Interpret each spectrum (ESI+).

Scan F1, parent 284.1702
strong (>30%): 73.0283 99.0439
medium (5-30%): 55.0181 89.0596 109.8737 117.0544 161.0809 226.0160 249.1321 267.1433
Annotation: Fragment formulas: 267.1433 C11H23O7+, 117.0544 C5H9O3+, 99.0439 C5H7O2+, 89.0596 C4H9O2+, 73.0283 C3H5O2+, 55.0181 C3H3O+. Ion C11H26NO7+, likely [M+NH4]+ of C11H22O7; structure open. Estimated probability 0.99. It comes off at 223 s.
Chance of each structure for C11H22O7 [M+NH4]+: O=C(O)CCOCCOCCOCCOCCO (in silico) (0.10); O=C(CCOCCOCCOCCO)OCCO (in silico) (0.05); not listed (0.85)

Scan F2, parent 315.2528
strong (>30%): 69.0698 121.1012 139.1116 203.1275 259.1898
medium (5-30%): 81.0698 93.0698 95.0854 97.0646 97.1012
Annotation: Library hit: Dibutyl sebacate; C18H34O4; [M+H]+; CCCCOC(=O)CCCCCCCCC(=O)OCCCC. It comes off at 223 s.

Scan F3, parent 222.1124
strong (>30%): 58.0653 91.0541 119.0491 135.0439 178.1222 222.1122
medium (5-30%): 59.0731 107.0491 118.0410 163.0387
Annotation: Composition C12H16NO3+; not identified further. Estimated probability 1.00. It comes off at 222 s.

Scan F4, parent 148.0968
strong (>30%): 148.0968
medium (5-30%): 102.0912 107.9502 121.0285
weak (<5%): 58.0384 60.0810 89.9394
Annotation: Fragment formulas: 102.0912 C5H12NO+, 60.0810 C3H10N+. Composition C6H14NO3+; not identified further. Estimated probability 0.99. It comes off at 225 s.

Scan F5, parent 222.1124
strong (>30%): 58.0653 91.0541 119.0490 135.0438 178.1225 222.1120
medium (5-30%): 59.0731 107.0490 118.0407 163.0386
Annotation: Assigned ions: 119.0490 C8H7O+, 58.0653 C3H8N+. Composition C12H16NO3+; not identified further. Estimated probability 1.00. It comes off at 226 s.

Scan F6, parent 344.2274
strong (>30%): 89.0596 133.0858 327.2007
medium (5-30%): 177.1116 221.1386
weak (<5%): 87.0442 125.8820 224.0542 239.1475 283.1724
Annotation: Assigned ions: 327.2007 C14H31O8+, 177.1116 C8H17O4+, 133.0858 C6H13O3+, 89.0596 C4H9O2+. C14H30O8, seen as [M+NH4]+; assigned to heptaethylene glycol, OCCOCCOCCOCCOCCOCCOCCO. Class: Organooxygen compounds. Estimated probability 0.96. It comes off at 222 s.
Chance of each structure for C14H30O8 [M+NH4]+: heptaethylene glycol, OCCOCCOCCOCCOCCOCCOCCO (0.96); not listed (0.04)

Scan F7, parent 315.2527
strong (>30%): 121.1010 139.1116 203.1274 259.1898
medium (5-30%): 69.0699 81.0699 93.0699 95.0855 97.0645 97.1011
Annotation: Putatively Dibutyl sebacate (C18H34O4, [M+H]+): CCCCOC(=O)CCCCCCCCC(=O)OCCCC. It comes off at 226 s.

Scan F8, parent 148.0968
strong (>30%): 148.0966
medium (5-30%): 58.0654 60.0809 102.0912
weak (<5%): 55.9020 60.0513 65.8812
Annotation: Fragment formulas: 102.0912 C5H12NO+, 60.0809 C3H10N+. Composition C6H14NO3+; not identified further. Estimated probability 1.00. It comes off at 222 s.

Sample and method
MS platform: Q Exactive
Sample metadata: run type: blank
Study: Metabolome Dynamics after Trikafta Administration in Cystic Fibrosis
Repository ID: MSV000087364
